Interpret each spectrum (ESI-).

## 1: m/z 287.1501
287.150 999 precursor
59.014 904 C2H3O2-
227.129 436 C12H19O4- (C2H4O2 lost)
269.139 112 C14H21O5- (H2O lost)
225.150 62 C13H21O3- (CH2O3 lost)
209.119 55 C12H17O3- (C2H6O3 lost)
228.132 35
Annotation: Ion formula C14H23O6-; adduct and structure open. Collision energy 27.5.

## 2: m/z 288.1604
288.160 999 precursor
136.041 382 C7H6NO2-
134.025 330 C7H4NO2-
135.033 90 C7H5NO2-•
109.030 62 C6H5O2-
108.046 61 C6H6NO-
176.035 43 C9H6NO3-
59.014 31 C2H3O2-
93.035 22 C6H5O-
99.926 21
81.035 13
137.044 13
71.014 12
92.051 12
Annotation: Likely formula C17H23NO3 ([M-H]-, ion C17H22NO3-). Collision energy 27.5.

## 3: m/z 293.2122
293.212 999 precursor
185.118 89 C10H17O3-
125.097 47 C8H13O-
197.119 25 C11H17O3- (C7H12 lost)
59.014 16
57.034 14
141.128 14 C9H17O-
149.098 14 C10H13O-
97.066 13
249.222 10 C17H29O- (CO2 lost)
96.960 9
221.155 8 C14H21O2- (C4H8O lost)
275.202 8 C18H27O2- (H2O lost)
61.988 7
123.082 7
133.029 7
183.139 7
236.105 7
220.147 6
121.103 5
151.114 5
186.122 5
Annotation: [M-H]- of C18H30O3. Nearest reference: FA 18:3;O; the fit is partial. Compound class: fatty acid. Collision energy 27.5.

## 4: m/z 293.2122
293.212 999 precursor
185.118 124 C10H17O3-
275.202 113 C18H27O2- (H2O lost)
235.170 83 C15H23O2- (C3H6O lost)
197.118 47 C11H17O3- (C7H12 lost)
125.097 25 C8H13O-
59.014 23 C2H3O2-
141.129 23 C9H17O-
133.030 21 C8H5O2-
221.154 21 C14H21O2- (C4H8O lost)
57.034 20 C3H5O-
171.103 17 C9H15O3-
177.019 12
71.014 10 C3H3O2-
96.960 10
149.097 10 C10H13O-
236.106 10
105.035 9 C7H5O-
113.097 9 C7H13O-
220.148 9
223.170 9 C14H23O2- (C4H6O lost)
71.050 8 C4H7O-
Annotation: Ion formula C18H29O3-; adduct and structure open. Likely class: Fatty Acyls. Collision energy 27.5.

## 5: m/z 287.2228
287.223 999 precursor
269.212 26 C16H29O3- (H2O lost)
127.113 21 C8H15O-
241.217 16 C15H29O2- (CH2O2 lost)
285.207 15
113.097 13 C7H13O-
143.108 10 C8H15O2-
239.201 8 C15H27O2- (CH4O2 lost)
59.014 7 C2H3O2-
141.129 7 C9H17O-
125.097 6 C8H13O-
Annotation: Ion formula C16H31O4-; adduct and structure open. Likely class: Fatty Acyls. Collision energy 27.5.

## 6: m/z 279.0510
163.040 999 C9H7O3-
119.050 462 C8H7O-
71.014 168 C3H3O2-
133.015 130 C4H5O5-
115.004 101 C4H3O4-
Annotation: Likely formula C13H12O7 ([M-H]-, ion C13H11O7-). Likely class: Cinnamic acids and derivatives. Collision energy 27.5.
Possible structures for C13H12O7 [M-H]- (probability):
- 2-(p-coumaroyl)malic acid, O=C(O)CC(OC(=O)C=Cc1ccc(O)cc1)C(=O)O 0.45
- something else 0.55

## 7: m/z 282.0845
150.042 999 C5H4N5O-
282.084 357 precursor
133.016 290
108.021 62 C4H2N3O-
126.031 60 C4H4N3O2-
107.037 43 C4H3N4-
Annotation: Guanosine, C10H13N5O5, [M-H]-, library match (level 2). SMILES C1(O)C(O)C(CO)OC1n1cnc2c(O)nc(=N)[nH]c21. Belongs to Nucleosides, nucleotides, and analogues > Purine nucleosides. Collision energy 27.5.

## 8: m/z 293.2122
275.202 999 C18H27O2- (H2O lost)
171.103 699 C9H15O3-
293.212 636 precursor
121.103 340 C9H13-
276.205 119
231.211 50 C17H27- (CH2O3 lost)
172.106 31
Annotation: C18H30O3, seen as [M-H]-: FA 18:3;O. Class: fatty acid. Collision energy 27.5.

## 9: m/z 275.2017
231.212 999 C17H27- (CO2 lost)
275.200 83 precursor
232.214 70
Annotation: Likely formula C18H28O2 ([M-H]-, ion C18H27O2-). Collision energy 27.5.

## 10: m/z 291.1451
59.014 999 C2H3O2-
173.118 96 C9H17O3-
249.134 82 C11H21O6- (C2H2O lost)
101.025 50 C4H5O3-
71.014 47 C3H3O2-
Annotation: Ion formula C13H23O7-; adduct and structure open. Likely class: Fatty Acyls. Collision energy 27.5.

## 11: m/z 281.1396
239.129 999 C13H19O4- (C2H2O lost)
137.097 347 C9H13O-
59.014 294 C2H3O2-
281.140 88 precursor
57.035 78 C3H5O-
177.129 71 C12H17O-
221.119 67 C13H17O3- (C2H4O2 lost)
240.132 64
119.087 52 C9H11-
71.014 36
88.988 31
Annotation: Likely formula C15H22O5 ([M-H]-, ion C15H21O5-). Collision energy 27.5.

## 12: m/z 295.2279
295.228 999 precursor
277.217 420 C18H29O2- (H2O lost)
171.103 334 C9H15O3-
133.014 44
278.220 44
115.004 19
172.106 18
59.014 17 C2H3O2-
125.097 15 C8H13O-
183.103 13
Annotation: FA 18:2;O, C18H32O3, [M-H]- (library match). Compound class: fatty acid. Collision energy 27.5.

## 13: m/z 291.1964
291.197 999 precursor
165.129 208 C11H17O-
247.207 95 C17H27O- (CO2 lost)
273.186 61 C18H25O2- (H2O lost)
80.965 20
59.014 15 C2H3O2-
61.988 15
148.089 12
166.132 11
150.106 10
163.113 10 C11H15O-
217.160 10 C15H21O- (C3H6O2 lost)
248.210 10
176.121 9
121.030 8
177.128 7
Annotation: Likely formula C18H28O3 ([M-H]-, ion C18H27O3-). Likely class: Fatty Acyls. Collision energy 27.5.
Possible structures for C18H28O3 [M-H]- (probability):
- 8-[3-oxo-2-[(E)-pent-2-enyl]cyclopenten-1-yl]octanoic acid, CCC=CCC1=C(CCCCCCCC(=O)O)CCC1=O 0.28
- 10-OPDA, CCC=CCC1C=CC(=O)C1CCCCCCCC(=O)O 0.12
- CCCCC=CC1CCC(=O)C1CC=CCCCC(=O)O 0.04
- something else 0.56

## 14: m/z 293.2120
293.212 999 precursor
221.155 89 C14H21O2- (C4H8O lost)
236.105 63
133.030 47 C8H5O2-
96.960 46
220.147 38 C14H20O2-•
139.113 28 C9H15O-
191.180 28 C14H23-
113.097 26 C7H13O-
61.988 22
247.207 22 C17H27O- (CH2O2 lost)
275.201 19 C18H27O2- (H2O lost)
59.014 18 C2H3O2-
177.019 17
71.014 15 C3H3O2-
193.159 12 C13H21O-
192.115 10 C12H16O2-•
95.050 9 C6H7O-
105.034 9 C7H5O-
111.082 9 C7H11O-
205.123 9
68.050 8
Annotation: Ion formula C18H29O3-; adduct and structure open. Collision energy 27.5.

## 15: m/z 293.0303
133.030 999 C8H5O2-
177.019 376 C9H5O4-
105.035 164 C7H5O-
71.014 69 C3H3O2-
95.050 60
134.033 41
Annotation: Likely formula C13H10O8 ([M-H]-, ion C13H9O8-). Collision energy 27.5.

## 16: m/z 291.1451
59.014 999 C2H3O2-
173.118 96 C9H17O3-
249.134 82 C11H21O6- (C2H2O lost)
101.025 50 C4H5O3-
71.014 47 C3H3O2-
Annotation: Ion formula C13H23O7-; adduct and structure open. Likely class: Fatty Acyls. Collision energy 27.5.

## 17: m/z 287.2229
287.223 999 precursor
269.212 53 C16H29O3- (H2O lost)
59.014 34 C2H3O2-
99.926 20
285.207 20
71.050 16 C4H7O-
71.014 15 C3H3O2-
61.988 11
133.014 11
155.144 10 C10H19O-
99.082 8 C6H11O-
141.129 8 C9H17O-
57.034 7 C3H5O-
115.004 7
116.929 7
Annotation: Ion formula C16H31O4-; adduct and structure open. Likely class: Fatty Acyls. Collision energy 27.5.

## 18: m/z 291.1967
291.197 999 precursor
71.050 218 C4H7O-
97.066 58 C6H9O-
59.014 39 C2H3O2-
61.988 31
235.171 29 C15H23O2- (C3H4O lost)
247.206 29 C17H27O- (CO2 lost)
219.139 26 C14H19O2- (C4H8O lost)
207.139 23 C13H19O2- (C5H8O lost)
181.124 19 C11H17O2-
121.030 16 C7H5O2-
165.129 13 C11H17O-
273.184 12
209.043 11
96.960 10
57.034 9 C3H5O-
179.010 9
195.140 8
257.246 8
55.952 7
Annotation: Ion formula C18H27O3-; adduct and structure open. Likely class: Fatty Acyls. Collision energy 27.5.

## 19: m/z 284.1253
284.125 999 precursor
180.114 774 C9H14N3O-
198.125 710 C9H16N3O2- (C3H2O3 lost)
113.072 505 C5H9N2O-
266.115 426 C12H16N3O4- (H2O lost)
127.052 178 C5H7N2O2-
224.104 149 C10H14N3O3- (C2H4O2 lost)
83.062 87 C4H7N2-
145.062 87 C5H9N2O3-
242.115 64 C10H16N3O4- (C2H2O lost)
199.128 47
181.118 38
139.088 35
240.135 35 C11H18N3O3- (CO2 lost)
114.056 31 C5H8NO2-
128.035 31 C5H6NO3-
96.970 30
206.093 30 C10H12N3O2- (C2H6O3 lost)
59.014 29
120.997 28
181.099 25 C9H13N2O2-
82.030 24
Annotation: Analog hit: Pro-Gln | NC(=O)CCC(NC(=O)C1CCCN1)C(=O)O | [M-H]- | delta +42.0106 | +C2H2O. Ion C12H18N3O5-, neutral C12H19N3O5. Likely change: an acetyl group added. The scaffold is a hypothesis. Collision energy 27.5.

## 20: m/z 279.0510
163.040 999 C9H7O3-
119.050 595 C8H7O-
71.014 249 C3H3O2-
133.014 235 C4H5O5-
115.004 152 C4H3O4-
164.044 62
120.054 31
Annotation: Likely formula C13H12O7 ([M-H]-, ion C13H11O7-). Likely class: Cinnamic acids and derivatives. Collision energy 27.5.
Possible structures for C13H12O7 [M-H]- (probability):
- 2-(p-coumaroyl)malic acid, O=C(O)CC(OC(=O)C=Cc1ccc(O)cc1)C(=O)O 0.45
- something else 0.55

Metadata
Organism listed for the study: Carica papaya
Mass spectrometer: Q Exactive
Project: Reference metabolome of Carica papaya, several tissues, redundant spectra removed
